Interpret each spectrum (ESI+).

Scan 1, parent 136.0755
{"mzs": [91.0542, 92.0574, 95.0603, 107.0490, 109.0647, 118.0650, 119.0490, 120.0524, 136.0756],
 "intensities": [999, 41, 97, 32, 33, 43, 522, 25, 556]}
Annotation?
Composition C8H10NO+; not identified further. Retention 0.3 min.
Peak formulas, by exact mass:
  136.0756 = C8H10NO+ precursor
  119.0490 = C8H7O+ (loss of NH3)
  118.0650 = C8H8N+ (loss of H2O)
  91.0542 = C7H7+ (loss of CH3NO)

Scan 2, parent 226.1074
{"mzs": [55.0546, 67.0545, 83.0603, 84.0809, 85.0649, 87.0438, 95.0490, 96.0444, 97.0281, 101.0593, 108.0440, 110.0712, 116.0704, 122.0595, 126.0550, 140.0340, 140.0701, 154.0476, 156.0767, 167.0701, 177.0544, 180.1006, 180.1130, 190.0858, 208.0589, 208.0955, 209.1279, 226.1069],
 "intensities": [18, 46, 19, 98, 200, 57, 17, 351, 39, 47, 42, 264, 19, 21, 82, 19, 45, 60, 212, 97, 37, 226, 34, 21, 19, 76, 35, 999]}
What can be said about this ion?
Composition C11H16NO4+; not identified further. Retention 0.4 min.
Peak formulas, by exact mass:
  226.1069 = C11H16NO4+ precursor
  190.0858 = C11H12NO2+ (loss of 2 H2O)
  177.0544 = C10H9O3+ (loss of CH7NO)
  167.0701 = C9H11O3+ (loss of C2H5NO)
  140.0701 = C7H10NO2+ (loss of C4H6O2)
  140.0340 = C6H6NO3+ (loss of C5H10O)
  126.0550 = C6H8NO2+
  122.0595 = C7H8NO+
  116.0704 = C5H10NO2+
  108.0440 = C6H6NO+
  101.0593 = C5H9O2+
  97.0281 = C5H5O2+
  96.0444 = C5H6NO+
  95.0490 = C6H7O+
  87.0438 = C4H7O2+
  85.0649 = C5H9O+
  84.0809 = C5H10N+
  67.0545 = C5H7+
  55.0546 = C4H7+

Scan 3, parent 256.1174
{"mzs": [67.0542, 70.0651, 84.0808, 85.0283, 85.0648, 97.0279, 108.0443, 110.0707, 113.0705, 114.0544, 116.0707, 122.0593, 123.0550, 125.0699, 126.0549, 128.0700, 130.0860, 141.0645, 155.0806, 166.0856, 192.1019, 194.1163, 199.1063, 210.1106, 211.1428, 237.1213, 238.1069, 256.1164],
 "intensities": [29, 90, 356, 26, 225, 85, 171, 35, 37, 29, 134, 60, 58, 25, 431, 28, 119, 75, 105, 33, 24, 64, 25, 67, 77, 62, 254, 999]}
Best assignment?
Composition C12H18NO5+; not identified further. Retention 0.4 min.
Peak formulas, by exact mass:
  256.1164 = C12H18NO5+ precursor
  238.1069 = C12H16NO4+ (loss of H2O)
  192.1019 = C11H14NO2+ (loss of CH2O2 + H2O)
  166.0856 = C9H12NO2+ (loss of C3H6O3)
  130.0860 = C6H12NO2+
  128.0700 = C6H10NO2+
  126.0549 = C6H8NO2+
  122.0593 = C7H8NO+
  116.0707 = C5H10NO2+
  114.0544 = C5H8NO2+
  108.0443 = C6H6NO+
  97.0279 = C5H5O2+
  85.0648 = C5H9O+
  85.0283 = C4H5O2+
  84.0808 = C5H10N+
  70.0651 = C4H8N+
  67.0542 = C5H7+

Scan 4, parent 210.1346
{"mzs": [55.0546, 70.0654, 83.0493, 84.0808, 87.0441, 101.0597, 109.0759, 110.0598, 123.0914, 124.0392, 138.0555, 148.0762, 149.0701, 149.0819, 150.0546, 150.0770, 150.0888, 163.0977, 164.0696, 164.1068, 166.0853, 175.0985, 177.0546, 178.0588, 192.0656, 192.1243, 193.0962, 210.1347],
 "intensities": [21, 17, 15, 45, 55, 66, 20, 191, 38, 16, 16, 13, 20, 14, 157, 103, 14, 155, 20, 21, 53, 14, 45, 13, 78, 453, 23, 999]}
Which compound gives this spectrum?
Likely formula C9H15N5O ([M+H]+, ion C9H16N5O+). Retention 0.4 min.
Peak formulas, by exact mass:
  210.1347 = C9H16N5O+ precursor
  192.1243 = C9H14N5+ (loss of H2O)
  166.0853 = C7H10N4O+•
  163.0977 = C8H11N4+ (loss of CH5NO)
  150.0770 = C6H8N5+ (loss of C3H8O)
  150.0546 = C6H6N4O+•
  149.0701 = C8H9N2O+ (loss of CH7N3)
  123.0914 = C7H11N2+ (loss of C2H5N3O)
  110.0598 = C6H8NO+
  109.0759 = C6H9N2+
  84.0808 = C5H10N+
  55.0546 = C4H7+
Ranked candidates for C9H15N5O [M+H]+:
  minoxidil, N=c1nc(N2CCCCC2)cc(N)n1O (0.36)
  none of these (0.64)

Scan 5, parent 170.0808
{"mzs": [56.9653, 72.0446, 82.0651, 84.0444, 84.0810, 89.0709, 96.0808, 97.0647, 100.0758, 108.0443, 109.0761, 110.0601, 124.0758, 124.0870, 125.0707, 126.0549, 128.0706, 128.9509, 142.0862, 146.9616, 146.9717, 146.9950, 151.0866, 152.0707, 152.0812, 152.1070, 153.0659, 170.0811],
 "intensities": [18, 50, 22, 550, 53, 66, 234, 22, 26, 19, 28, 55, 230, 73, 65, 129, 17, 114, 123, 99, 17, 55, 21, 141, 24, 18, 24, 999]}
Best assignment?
Composition C8H12NO3+; not identified further. Retention 0.4 min.
Peak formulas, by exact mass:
  170.0811 = C8H12NO3+ precursor
  152.0707 = C8H10NO2+ (loss of H2O)
  142.0862 = C7H12NO2+ (loss of CO)
  126.0549 = C6H8NO2+ (loss of C2H4O)
  124.0758 = C7H10NO+ (loss of CH2O2)
  110.0601 = C6H8NO+ (loss of C2H4O2)
  100.0758 = C5H10NO+ (loss of C3H2O2)
  96.0808 = C6H10N+ (loss of C2H2O3)
  84.0810 = C5H10N+ (loss of C3H2O3)
  84.0444 = C4H6NO+ (loss of C4H6O2)
  82.0651 = C5H8N+ (loss of C3H4O3)
  72.0446 = C3H6NO+ (loss of C5H6O2)

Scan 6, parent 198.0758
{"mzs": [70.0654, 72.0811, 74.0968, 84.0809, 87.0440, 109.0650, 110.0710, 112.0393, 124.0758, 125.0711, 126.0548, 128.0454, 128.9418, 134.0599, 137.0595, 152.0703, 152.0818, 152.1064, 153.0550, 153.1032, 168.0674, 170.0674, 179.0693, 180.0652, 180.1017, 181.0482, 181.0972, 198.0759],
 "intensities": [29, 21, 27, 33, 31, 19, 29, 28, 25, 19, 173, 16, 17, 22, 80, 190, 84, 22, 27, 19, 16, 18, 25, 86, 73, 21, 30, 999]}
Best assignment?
Likely formula C9H11NO4 ([M+H]+, ion C9H12NO4+). Retention 0.4 min.
Peak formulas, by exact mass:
  198.0759 = C9H12NO4+ precursor
  180.0652 = C9H10NO3+ (loss of H2O)
  153.0550 = C8H9O3+ (loss of CH3NO)
  152.0703 = C8H10NO2+ (loss of CH2O2)
  137.0595 = C8H9O2+ (loss of CH3NO2)
  134.0599 = C8H8NO+ (loss of CH2O2 + H2O)
  126.0548 = C6H8NO2+ (loss of C3H4O2)
  124.0758 = C7H10NO+ (loss of C2H2O3)
  112.0393 = C5H6NO2+ (loss of C4H6O2)
  109.0650 = C7H9O+ (loss of C2H3NO3)
  87.0440 = C4H7O2+
  84.0809 = C5H10N+
  70.0654 = C4H8N+
Ranked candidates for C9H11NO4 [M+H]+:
  dopa, NC(Cc1ccc(O)c(O)c1)C(=O)O (0.08)
  O=C1C(O)CC2OCC3=CCOC3N12 (0.04)
  none of these (0.88)

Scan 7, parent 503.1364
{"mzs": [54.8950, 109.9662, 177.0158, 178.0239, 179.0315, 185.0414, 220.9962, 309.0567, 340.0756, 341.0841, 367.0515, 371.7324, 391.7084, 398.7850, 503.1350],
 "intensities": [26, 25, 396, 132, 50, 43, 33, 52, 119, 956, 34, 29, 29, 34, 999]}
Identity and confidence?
Likely formula C19H28O14 ([M+Na]+, ion C19H28NaO14+). Likely class: Organooxygen compounds. Retention 0.4 min.
Peak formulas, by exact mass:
  503.1350 = C19H28NaO14+ precursor
  341.0841 = C13H18NaO9+
  340.0756 = C13H17NaO9+•
  185.0414 = C6H10NaO5+
  179.0315 = C7H8NaO4+
  178.0239 = C7H7NaO4+•
  177.0158 = C7H6NaO4+
Ranked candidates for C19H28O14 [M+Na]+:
  COc1cc(O)cc(OC2OC(CO)C(O)C(O)C2O)c1OC1OC(CO)C(O)C(O)C1O (in silico) (0.11)
  COc1c(OC2OC(CO)C(O)C(O)C2O)ccc(OC2OC(CO)C(O)C(O)C2O)c1O (in silico) (0.04)
  COc1cc(OC2OC(CO)C(O)C(O)C2O)cc(O)c1OC1OC(CO)C(O)C(O)C1O (in silico) (0.04)
  none of these (0.81)

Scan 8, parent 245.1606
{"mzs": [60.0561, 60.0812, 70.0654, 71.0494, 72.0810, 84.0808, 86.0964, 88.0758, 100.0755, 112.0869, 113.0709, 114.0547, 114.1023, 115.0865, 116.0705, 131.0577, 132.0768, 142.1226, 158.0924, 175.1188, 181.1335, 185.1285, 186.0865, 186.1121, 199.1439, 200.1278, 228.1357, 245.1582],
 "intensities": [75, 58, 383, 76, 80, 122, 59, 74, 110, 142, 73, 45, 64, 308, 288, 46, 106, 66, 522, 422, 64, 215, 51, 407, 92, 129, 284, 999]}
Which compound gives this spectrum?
Putatively C4:0 N-Acyl Arginine (C10H20N4O3, [M+H]+): CCCC(=O)NC(CCCN=C(N)N)C(=O)O. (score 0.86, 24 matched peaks). Retention 0.4 min.
Peak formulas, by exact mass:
  245.1582 = C10H21N4O3+ precursor
  186.1121 = C9H16NO3+ from *CCCC(NC(=O)CCC)C(=O)O
  185.1285 = C9H17N2O2+ (loss of CH4N2O)
  175.1188 = C6H15N4O2+ from *NC(CCCN=C(N)N)C(=O)O
  158.0924 = C6H12N3O2+ from *C(CCCN=C(N)N)C(=O)O
  142.1226 = C8H16NO+
  116.0705 = C5H10NO2+
  115.0865 = C5H11N2O+
  114.1023 = C5H12N3+
  113.0709 = C5H9N2O+
  112.0869 = C5H10N3+
  100.0755 = C5H10NO+
  88.0758 = C4H10NO+ from *NC(=O)CCC
  72.0810 = C4H10N+
  71.0494 = C4H7O+ from *C(=O)CCC
  70.0654 = C4H8N+

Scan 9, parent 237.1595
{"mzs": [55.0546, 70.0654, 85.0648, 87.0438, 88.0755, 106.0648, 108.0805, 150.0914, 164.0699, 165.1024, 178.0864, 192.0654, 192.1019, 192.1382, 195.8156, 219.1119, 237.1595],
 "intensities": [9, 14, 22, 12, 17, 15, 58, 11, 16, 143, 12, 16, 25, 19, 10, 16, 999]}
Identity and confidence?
Composition C13H21N2O2+; not identified further. Retention 0.4 min.
Peak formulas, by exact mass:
  237.1595 = C13H21N2O2+ precursor
  192.1382 = C12H18NO+ (loss of CH3NO)
  192.1019 = C11H14NO2+ (loss of C2H7N)
  178.0864 = C10H12NO2+ (loss of C3H9N)
  165.1024 = C9H13N2O+ (loss of C4H8O)
  164.0699 = C9H10NO2+ (loss of C4H11N)
  150.0914 = C9H12NO+ (loss of C4H9NO)
  108.0805 = C7H10N+
  106.0648 = C7H8N+
  88.0755 = C4H10NO+
  87.0438 = C4H7O2+
  85.0648 = C5H9O+
  70.0654 = C4H8N+
  55.0546 = C4H7+

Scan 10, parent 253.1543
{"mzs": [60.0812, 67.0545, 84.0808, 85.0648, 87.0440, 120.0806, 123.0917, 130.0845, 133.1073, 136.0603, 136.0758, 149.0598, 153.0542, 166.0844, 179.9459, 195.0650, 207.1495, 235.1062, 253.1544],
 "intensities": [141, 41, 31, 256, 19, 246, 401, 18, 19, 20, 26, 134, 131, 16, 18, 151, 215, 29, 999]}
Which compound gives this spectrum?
Composition C13H21N2O3+; not identified further. Retention 0.4 min.
Peak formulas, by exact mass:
  253.1544 = C13H21N2O3+ precursor
  207.1495 = C12H19N2O+ (loss of CH2O2)
  153.0542 = C8H9O3+
  149.0598 = C9H9O2+
  136.0758 = C8H10NO+
  123.0917 = C7H11N2+
  120.0806 = C8H10N+
  87.0440 = C4H7O2+
  85.0648 = C5H9O+
  84.0808 = C5H10N+
  67.0545 = C5H7+
  60.0812 = C3H10N+

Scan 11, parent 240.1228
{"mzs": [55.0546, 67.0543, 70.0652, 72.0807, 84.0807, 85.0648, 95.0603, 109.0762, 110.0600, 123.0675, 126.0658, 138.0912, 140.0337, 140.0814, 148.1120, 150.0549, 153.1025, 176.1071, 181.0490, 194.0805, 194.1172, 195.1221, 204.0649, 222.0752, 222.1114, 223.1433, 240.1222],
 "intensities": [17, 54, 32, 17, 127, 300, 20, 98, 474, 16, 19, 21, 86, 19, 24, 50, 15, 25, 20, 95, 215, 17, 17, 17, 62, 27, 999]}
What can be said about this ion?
Likely formula C12H17NO4 ([M+H]+, ion C12H18NO4+). Retention 0.4 min.
Peak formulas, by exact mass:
  240.1222 = C12H18NO4+ precursor
  194.1172 = C11H16NO2+ (loss of CH2O2)
  194.0805 = C10H12NO3+ (loss of C2H6O)
  181.0490 = C9H9O4+ (loss of C3H9N)
  176.1071 = C11H14NO+ (loss of CH2O2 + H2O)
  150.0549 = C8H8NO2+ (loss of C4H10O2)
  148.1120 = C10H14N+ (loss of C2H4O4)
  140.0337 = C6H6NO3+
  138.0912 = C8H12NO+
  110.0600 = C6H8NO+
  85.0648 = C5H9O+
  84.0807 = C5H10N+
  70.0652 = C4H8N+
  67.0543 = C5H7+

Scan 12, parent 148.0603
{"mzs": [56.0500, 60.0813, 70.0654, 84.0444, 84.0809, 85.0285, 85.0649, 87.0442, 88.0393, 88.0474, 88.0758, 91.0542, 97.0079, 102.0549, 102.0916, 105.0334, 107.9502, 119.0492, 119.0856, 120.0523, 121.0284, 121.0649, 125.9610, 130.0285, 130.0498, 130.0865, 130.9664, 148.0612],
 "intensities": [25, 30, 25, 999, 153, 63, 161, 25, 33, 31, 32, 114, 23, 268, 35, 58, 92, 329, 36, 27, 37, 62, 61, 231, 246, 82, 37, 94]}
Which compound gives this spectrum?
glutamic acid, NC(CCC(=O)O)C(=O)O; C5H9NO4, [M+H]+. No standard was run. Likely class: Carboxylic acids and derivatives. Retention 0.4 min.
Peak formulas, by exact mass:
  148.0612 = C5H10NO4+ precursor
  130.0498 = C5H8NO3+ (loss of H2O)
  102.0549 = C4H8NO2+ (loss of CH2O2)
  85.0285 = C4H5O2+ (loss of CH5NO2)
  84.0444 = C4H6NO+ (loss of CH2O2 + H2O)
Ranked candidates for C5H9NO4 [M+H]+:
  glutamic acid, NC(CCC(=O)O)C(=O)O (0.91)
  none of these (0.09)

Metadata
Organism or sample type: Homo sapiens
Instrument: Q Exactive
Sample metadata: extract: ethanol-water (9:1); time: visit 1; treatment: sleep restriction/sleep loss; material: stool; method: C18 reverse phase, positive mode, Q Exactive
Dataset: ONR Primary - Stool
